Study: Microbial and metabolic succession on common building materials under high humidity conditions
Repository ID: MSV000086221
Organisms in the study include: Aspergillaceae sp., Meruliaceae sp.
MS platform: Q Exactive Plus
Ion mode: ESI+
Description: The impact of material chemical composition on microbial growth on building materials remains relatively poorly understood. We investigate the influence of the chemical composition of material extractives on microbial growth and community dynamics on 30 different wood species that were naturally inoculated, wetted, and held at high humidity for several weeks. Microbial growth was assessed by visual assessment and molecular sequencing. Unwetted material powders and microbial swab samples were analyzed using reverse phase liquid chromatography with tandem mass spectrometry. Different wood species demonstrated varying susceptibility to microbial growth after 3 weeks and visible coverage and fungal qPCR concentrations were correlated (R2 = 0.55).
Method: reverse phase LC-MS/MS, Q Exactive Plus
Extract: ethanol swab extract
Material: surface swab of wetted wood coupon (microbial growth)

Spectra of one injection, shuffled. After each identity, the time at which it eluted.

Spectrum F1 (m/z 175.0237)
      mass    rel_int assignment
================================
    68.997         45 C3HO2+ (C3H6O4 lost)
    78.997         22
    83.012          9 C4H3O2+ (C2H4O4 lost)
    84.044         30
    84.960          4
    85.028          6 C4H5O2+ (C2H2O4 lost)
    94.965          9
    95.086          4
   101.023          4
   106.992         25
   111.008         71 C5H3O3+ (CH2O2 + H2O lost)
   111.044          4
   113.964          4
   115.939          5
   115.964          4
   120.081          6
   125.073          3
   129.018         51 C5H5O4+ (CH2O2 lost)
   130.050         18
   130.086          9
   131.085          6
   139.003        100
   146.060          7
   146.096          8
   158.003         22
   158.081          5
   159.068         37
   160.072          6
Assignment: The ion is C6H7O6+. Class: Carboxylic acids and derivatives. (p = 1.00). RT = 107 s.
Possible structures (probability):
- Citric acid, O=C(O)CC(O)(CC(=O)O)C(=O)O as [M+H-H2O]+ 29%
- 3,4-dihydroxyhexa-2,4-dienedioic acid, O=C(O)C=C(O)C(O)=CC(=O)O as [M+H]+ 17%
- Aconitic acid, O=C(O)C=C(CC(=O)O)C(=O)O as [M+H]+ 15%
- something else 39%

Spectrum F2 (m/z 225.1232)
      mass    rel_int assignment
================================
    57.034          2
    61.029          7 C2H5O2+ (C9H12N2O lost)
    69.034         14 C4H5O+ (C7H12N2O2 lost)
    72.081         51 C4H10N+ (C7H7NO3 lost)
    73.028          9 C3H5O2+ (C8H12N2O lost)
    73.065          4 C4H9O+ (C7H8N2O2 lost)
    81.033         12 C5H5O+ (C6H12N2O2 lost)
    85.028         59 C4H5O2+ (C7H12N2O lost)
    89.107         11 C4H13N2+ (C7H4O3 lost)
    91.039          4
    97.028         21 C5H5O2+ (C6H12N2O lost)
    99.044          2
   104.107          4
   105.033          2
   109.028          6 C6H5O2+ (C5H12N2O lost)
   115.039          7 C5H7O3+ (C6H10N2 lost)
   125.024          2
   127.039         16 C6H7O3+ (C5H10N2 lost)
   133.050          2
   137.023         90 C7H5O3+ (C4H12N2 lost)
   138.027          3
   145.050         13
   149.023          9
   150.027         16
   153.055          2
   208.097        100 C11H14NO3+ (NH3 lost)
   209.100          8
   225.123         22 C11H17N2O3+ precursor
Assignment: C11H17N2O3+ fits the precursor and fragments; [M+H]+ of C11H16N2O3. Structure not assigned. RT = 91 s

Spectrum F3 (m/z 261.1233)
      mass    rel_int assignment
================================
    70.065          7 C4H8N+ (C10H9NO3 lost)
    84.021          5
    84.044          6 C4H6NO+ (C10H11NO2 lost)
    84.959          5
    85.028         10 C4H5O2+ (C10H12N2O lost)
    86.060         31 C4H8NO+ (C10H9NO2 lost)
    86.096         35 C5H12N+ (C9H5NO3 lost)
    95.049          5 C6H7O+ (C8H10N2O2 lost)
    97.028          6 C5H5O2+ (C9H12N2O lost)
    98.984         28
   113.060         43 C6H9O2+ (C8H8N2O lost)
   114.055         25 C5H8NO2+ (C9H9NO lost)
   116.071         10 C5H10NO2+ (C9H7NO lost)
   131.081         69 C5H11N2O2+ (C9H6O lost)
   132.101         10
   160.076         12 C10H10NO+ (C4H7NO2 lost)
   184.077         10
   186.091         21 C12H12NO+ (C2H5NO2 lost)
   197.128         11
   198.092          8 C13H12NO+ (CH5NO2 lost)
   232.097        100 C13H14NO3+ (CH3N lost)
   242.148          7
   244.097         98 C14H14NO3+ (NH3 lost)
   245.098          8
Assignment: The ion is C14H17N2O3+. (p = 0.98). RT = 104 s

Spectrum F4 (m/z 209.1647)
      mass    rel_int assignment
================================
    65.039          4 C5H5+ (C7H16N2O lost)
    67.054         53 C5H7+ (C7H14N2O lost)
    84.960          3
    95.049         98 C6H7O+ (C6H14N2 lost)
    96.052          3
   111.008          7
   115.123        100 C6H15N2+ (C6H6O lost)
   115.957          3
   116.127          4
   129.018         21
   139.003         11
   147.029          2
   157.013          4
   209.166          9 C12H21N2O+ precursor
Assignment: C12H21N2O+; most likely C12H20N2O as [M+H]+. No structure assigned. (p = 0.99). RT = 124 s.
Possible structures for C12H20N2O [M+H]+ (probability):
- 1-(2,6-dimethylpiperazin-1-yl)hexa-2,4-dien-1-one, CC=CC=CC(=O)N1C(C)CNCC1C 14%
- 1-[(2R,5S)-2,5-dimethylpiperazin-1-yl]hexa-2,4-dien-1-one, CC=CC=CC(=O)N1CC(C)NCC1C 11%
- 1-(3,5-dimethylpiperazin-1-yl)hexa-2,4-dien-1-one, CC=CC=CC(=O)N1CC(C)NC(C)C1 4%
- something else 71%

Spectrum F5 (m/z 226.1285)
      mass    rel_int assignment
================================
    57.034          7 C3H5O+ (C5H15NO5 lost)
    61.029         13 C2H5O2+ (C6H15NO4 lost)
    69.033         18 C4H5O+ (C4H15NO5 lost)
    73.028          8 C3H5O2+ (C5H15NO4 lost)
    81.033          9 C5H5O+ (C3H15NO5 lost)
    85.028        100 C4H5O2+ (C4H15NO4 lost)
    86.032          3
    91.039          8 C3H7O3+ (C5H13NO3 lost)
    97.028         28 C5H5O2+ (C3H15NO4 lost)
    99.044          6 C5H7O2+ (C3H13NO4 lost)
    99.969          6
   109.028         11 C6H5O2+ (C2H15NO4 lost)
   115.039          8 C5H7O3+ (C3H13NO3 lost)
   117.980          3
   127.039         28 C6H7O3+ (C2H13NO3 lost)
   143.959          5
   145.049         30 C6H9O4+ (C2H11NO2 lost)
   163.060          7 C6H11O5+ (C2H9NO lost)
Assignment: The ion is C8H20NO6+. Class: Organooxygen compounds. (p = 1.00). RT = 101 s

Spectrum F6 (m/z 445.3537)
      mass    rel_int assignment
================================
    65.039          2
    67.054         20    C5H7+
    95.049         38   C6H7O+
   129.139        100 C7H17N2+
   130.142          3
   166.122          4
   223.180         74 C13H23N2O+
   224.184          6
Assignment: The ion is C26H45N4O2+. (p = 0.98). RT = 117 s

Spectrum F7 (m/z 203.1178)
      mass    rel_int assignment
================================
   144.102          2
   160.076         13 C10H10NO+ (C2H5N lost)
   174.091         34 C11H12NO+ (CH3N lost)
   175.095          2
   186.091        100 C12H12NO+ (NH3 lost)
   187.095          8
   203.118          3 C12H15N2O+ precursor
Assignment: C12H15N2O+; most likely C12H14N2O as [M+H]+. No structure assigned. (p = 1.00). RT = 99 s.
Possible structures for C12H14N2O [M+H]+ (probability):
- Tetrahydroharmol, CC1NCCc2c1[nH]c1cc(O)ccc21 35%
- 1-methyl-2,3,4,9-tetrahydro-1H-pyrido[3,4-b]indol-6-ol, CC1NCCc2c1[nH]c1ccc(O)cc21 9%
- 1,2,3,4,5,6-hexahydroazepino[4,5-b]indol-8-ol, Oc1ccc2c3c([nH]c2c1)CCNCC3 8%
- 1-methyl-2,3,4,9-tetrahydro-1H-pyrido[3,4-b]indol-5-ol, CC1NCCc2c1[nH]c1cccc(O)c21 5%
- something else 43%

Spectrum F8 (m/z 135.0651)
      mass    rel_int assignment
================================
    57.034          6 C3H5O+ (C2H6O3 lost)
    59.049          3
    69.034         19 C4H5O+ (CH6O3 lost)
    70.029          2
    71.049          2
    73.065        100 C4H9O+ (CH2O3 lost)
    74.024         13
    74.068          4
    88.039          7
    89.060         23 C4H9O2+ (CH2O2 lost)
    99.044          3
   107.049          2
   113.963          3
   117.091          3
   118.032          2
Assignment: C5H11O4+; most likely C5H10O4 as [M+H]+. No structure assigned. (p = 0.99). RT = 83 s

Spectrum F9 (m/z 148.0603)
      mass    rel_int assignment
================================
    73.065          4
    78.997          4
    84.044        100 C4H6NO+ (CH2O2 + H2O lost)
    84.081          8
    84.960          6
    85.048          5
    88.952          2
   102.055         17 C4H8NO2+ (CH2O2 lost)
   121.028          2
   130.008          7
   130.050         43 C5H8NO3+ (H2O lost)
   130.086          4
   130.966          4
   131.053          4
   148.060          6 C5H10NO4+ precursor
Assignment: glutamic acid, C5H9NO4, [M+H]+, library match (level 2). SMILES NC(CCC(=O)O)C(=O)O. Compound class: Carboxylic acids and derivatives. RT = 73 s

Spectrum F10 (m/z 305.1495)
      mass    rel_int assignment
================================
    62.973          5
    63.921          5
    69.070         44    C5H9+
    80.053          5
    96.976          6
   111.117         31 C8H15+ (C8H6N2O4 lost)
   130.086         10 C6H12NO2+ (C10H9NO2 lost)
   155.015          6
   160.076        100 C10H10NO+ (C6H11NO3 lost)
   198.888          6
   201.102          8 C12H13N2O+ (C4H8O3 lost)
   226.086         12 C14H12NO2+ (C2H9NO2 lost)
   229.099          7
   267.966          6
   286.220         29
   287.140         35 C16H19N2O3+ (H2O lost)
Assignment: C16H21N2O4+; most likely C16H20N2O4 as [M+H]+. No structure assigned. (p = 0.76). RT = 105 s

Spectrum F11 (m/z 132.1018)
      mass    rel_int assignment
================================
    58.065          4
    69.070          4
    72.937         32
    73.065          5 C4H9O+ (C2H5NO lost)
    75.026          6
    86.096        100 C5H12N+ (CH2O2 lost)
    87.044          4
    87.100          5
    90.948          3
   105.070          4
   113.964         21
   115.964          6
   117.960          4
   132.102         25 C6H14NO2+ precursor
Assignment: C6H14NO2+; most likely C6H13NO2 as [M+H]+. No structure assigned. (p = 0.98). RT = 101 s.
Possible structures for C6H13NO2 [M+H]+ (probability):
- Leucine, CC(C)CC(N)C(=O)O 25%
- Isoleucine, CCC(C)C(N)C(=O)O 11%
- Norleucine, CCCCC(N)C(=O)O 3%
- something else 61%

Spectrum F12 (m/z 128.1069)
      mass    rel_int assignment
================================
    55.018          5 C3H3O+ (C4H11N lost)
    55.055         72 C4H7+ (C3H7NO lost)
    59.049         14 C3H7O+ (C4H7N lost)
    67.054         13 C5H7+ (C2H7NO lost)
    68.997         23
    69.033         12 C4H5O+ (C3H9N lost)
    69.070         61 C5H9+ (C2H5NO lost)
    71.049         32 C4H7O+ (C3H7N lost)
    72.081         42 C4H10N+ (C3H4O lost)
    73.065          6 C4H9O+ (C3H5N lost)
    74.931         15
    79.054          5 C6H7+ (CH7NO lost)
    81.070         27 C6H9+ (CH5NO lost)
    82.073          4
    83.049         20 C5H7O+ (C2H7N lost)
    83.085        100 C6H11+ (CH3NO lost)
    85.065          7 C5H9O+ (C2H5N lost)
    86.096          4
    87.044          4
    92.900         13
    93.070          6 C7H9+ (H2O + NH3 lost)
    98.984         13
    99.080          4
   101.060         15
   109.065          4
   109.101         18
   111.080         37 C7H11O+ (NH3 lost)
   128.107         69 C7H14NO+ precursor
Assignment: The ion is C7H14NO+. (p = 0.99). RT = 131 s

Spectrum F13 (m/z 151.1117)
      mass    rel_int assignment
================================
    59.049         18 C3H7O+ (C7H8 lost)
    73.065        100 C4H9O+ (C6H6 lost)
    74.068          3
    74.931         44
    79.054          3
    81.070          5 C6H9+ (C4H6O lost)
    89.060         61
    91.054          6 C7H7+ (C3H8O lost)
    92.900         15
    93.070         23 C7H9+ (C3H6O lost)
    95.085         11 C7H11+ (C3H4O lost)
   105.070         10 C8H9+ (C2H6O lost)
   107.085         42 C8H11+ (C2H4O lost)
   108.089          4
   109.065         17 C7H9O+ (C3H6 lost)
   109.101          4
   110.009          3
   111.044          4
   115.957         14
   117.091         21
   123.044          4
   123.080          4
   123.117          3
   132.004          6
   133.101         15 C10H13+ (H2O lost)
   133.927         37
   135.101         40
   151.112         16 C10H15O+ precursor
Assignment: The ion is C10H15O+. (p = 1.00). RT = 124 s

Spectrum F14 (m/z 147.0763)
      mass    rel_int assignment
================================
    84.044        100 C4H6NO+ (CH5NO2 lost)
    85.028          3 C4H5O2+ (CH6N2O lost)
   100.076          8
   102.055         19 C4H8NO2+ (CH3NO lost)
   130.050         52 C5H8NO3+ (NH3 lost)
Assignment: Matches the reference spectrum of Glutamine. Formula C5H10N2O3, ion [M+H]+, structure N=C(O)CCC(N)C(=O)O. Belongs to Organic acids and derivatives > Carboxylic acids and derivatives. RT = 81 s

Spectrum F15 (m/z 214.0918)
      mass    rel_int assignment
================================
    55.018         11 C3H3O+ (C3H13NO6 lost)
    57.034         20 C3H5O+ (C3H11NO6 lost)
    61.028          7 C2H5O2+ (C4H11NO5 lost)
    69.034         35 C4H5O+ (C2H11NO6 lost)
    70.065          8
    71.013          6 C3H3O2+ (C3H13NO5 lost)
    72.081          3
    73.028         53 C3H5O2+ (C3H11NO5 lost)
    77.039          2
    81.034         10 C5H5O+ (CH11NO6 lost)
    83.049          3
    85.028         59 C4H5O2+ (C2H11NO5 lost)
    87.044         14 C4H7O2+ (C2H9NO5 lost)
    95.049          2
    97.028         27 C5H5O2+ (CH11NO5 lost)
    99.044          5 C5H7O2+ (CH9NO5 lost)
   103.039         10 C4H7O3+ (C2H9NO4 lost)
   111.044          4
   111.055          2
   115.039         83 C5H7O3+ (CH9NO4 lost)
   116.071         11
   125.023         22 C6H5O3+ (H11NO4 lost)
   133.049        100 C5H9O4+ (CH7NO3 lost)
   134.053          2
   141.000          2
   179.055         15 C6H11O6+ (H2O + NH3 lost)
Assignment: C6H16NO7+; most likely C6H12O7 as [M+NH4]+. No structure assigned. (p = 1.00). RT = 81 s.
Possible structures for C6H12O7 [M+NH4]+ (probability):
- Gluconic acid, O=C(O)C(O)C(O)C(O)C(O)CO 49%
- 1-(dioxiran-3-yl)pentane-1,2,3,4,5-pentol, OCC(O)C(O)C(O)C(O)C1OO1 7%
- 2,3,4,4,5-pentahydroxyhexanoic acid, CC(O)C(O)(O)C(O)C(O)C(=O)O 6%
- 2,3,4,4,6-pentahydroxyhexanoic acid, O=C(O)C(O)C(O)C(O)(O)CCO 6%
- something else 32%

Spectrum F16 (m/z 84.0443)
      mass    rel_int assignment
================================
    55.054          3
    56.050         25 C3H6N+ (CO lost)
    56.965          2
    57.034          3 C3H5O+ (HCN lost)
    66.004          2
    82.065          8
    84.044        100 C4H6NO+ precursor
Assignment: The ion is C4H6NO+. Possibly formed in the source. (p = 0.99). RT = 77 s

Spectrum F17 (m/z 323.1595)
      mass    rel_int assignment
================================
    69.033          2
    85.028          2
   104.107          4
   140.068          3
   146.059          4 C9H8NO+ (C7H15NO4 lost)
   160.075         34 C10H10NO+ (C6H13NO4 lost)
   161.079          2
   172.075         24 C11H10NO+ (C5H13NO4 lost)
   174.091         11 C11H12NO+ (C5H11NO4 lost)
   184.076          3
   200.070         10
   202.086        100 C12H12NO2+ (C4H11NO3 lost)
   203.090         10
   214.085          2
   219.113          3
   226.086         13 C14H12NO2+ (C2H11NO3 lost)
   232.097          3
   240.102          2
   258.112         11 C15H16NO3+ (CH7NO2 lost)
   270.112          8 C16H16NO3+ (2 H2O + NH3 lost)
   276.122         16 C15H18NO4+ (CH5NO lost)
   288.122          7 C16H18NO4+ (H2O + NH3 lost)
   294.133         14 C15H20NO5+ (CH3N lost)
   306.133         66 C16H20NO5+ (NH3 lost)
   307.136          7
   323.157          2 C16H23N2O5+ precursor
Assignment: The ion is C16H23N2O5+. (p = 1.00). RT = 85 s

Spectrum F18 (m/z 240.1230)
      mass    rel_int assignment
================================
    59.049          2
    60.081        100 C3H10N+ (C9H8O4 lost)
   105.033         12 C7H5O+ (C5H13NO3 lost)
   111.044          8 C6H7O2+ (C6H11NO2 lost)
   135.044         48 C8H7O2+ (C4H11NO2 lost)
   136.048          2
   137.059          2
   139.039         82 C7H7O3+ (C5H11NO lost)
   140.042          4
   158.013          5
   163.039         23 C9H7O3+ (C3H11NO lost)
   163.075          5 C10H11O2+ (C2H7NO2 lost)
   170.914          5
   181.049         66 C9H9O4+ (C3H9N lost)
   182.053          6
   193.930          8
   240.123         74 C12H18NO4+ precursor
Assignment: The ion is C12H18NO4+. Class: Carboxylic acids and derivatives. (p = 1.00). RT = 105 s.
Possible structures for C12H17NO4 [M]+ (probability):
- 3-(3,4-dihydroxyphenyl)-2-(trimethylazaniumyl)propanoate, C[N+](C)(C)C(Cc1ccc(O)c(O)c1)C(=O)[O-] 40%
- something else 60%

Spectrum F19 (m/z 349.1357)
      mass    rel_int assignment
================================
    60.056          9
    69.033          3
    70.065         13   C4H8N+
   112.087          3
   115.087          2
   116.070         14 C5H10NO2+
   137.865          3
   153.915          3
   157.108          4
   158.081          3
   158.093         12 C6H12N3O2+ (C6H9NO6 lost)
   175.119        100 C6H15N4O2+ (C6H6O6 lost)
   184.063          3
   217.082          3
   217.130          4
   237.005          3
   243.005          3
   259.143          3
   276.895          3
   294.906          9
   329.102          9
   331.129          3
   349.134         12 C12H21N4O8+ precursor
Assignment: C12H21N4O8+; most likely C12H20N4O8 as [M+H]+. No structure assigned. Class: Carboxylic acids and derivatives. (p = 0.95). RT = 79 s.
Possible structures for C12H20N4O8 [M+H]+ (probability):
- N=C(N)NCCCC(NC(=O)C(O)(CC(=O)O)CC(=O)O)C(=O)O 17%
- NC(N)=NCCCC(N)C(=O)OC(=O)CC(O)(CC(=O)O)C(=O)O 4%
- N2-(2-Carboxymethyl-2-hydroxysuccinoyl)arginine, COC(=O)C(O)(CC(=O)O)C(=O)NC(CCCNC(=N)N)C(=O)O 3%
- something else 76%

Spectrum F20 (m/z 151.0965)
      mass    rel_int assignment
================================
    59.049          7 C3H7O+ (C3H8O3 lost)
    73.065        100 C4H9O+ (C2H6O3 lost)
    81.070          3
    89.060         82 C4H9O2+ (C2H6O2 lost)
    91.054          5
    93.070         10
   104.008          2
   105.070          5
   107.085         19
   109.065          7
   110.009          3
   110.060          5
   117.091         19
   132.004          7
   133.101          8
   135.102         39
Assignment: C6H15O4+; most likely C6H14O4 as [M+H]+. No structure assigned. Class: Organooxygen compounds. (p = 0.97). RT = 103 s.
Possible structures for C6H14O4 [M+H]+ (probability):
- Triethylene glycol, OCCOCCOCCO 37%
- 1-ethoxy-2-(2-hydroperoxyethoxy)ethane, CCOCCOCCOO 13%
- something else 50%
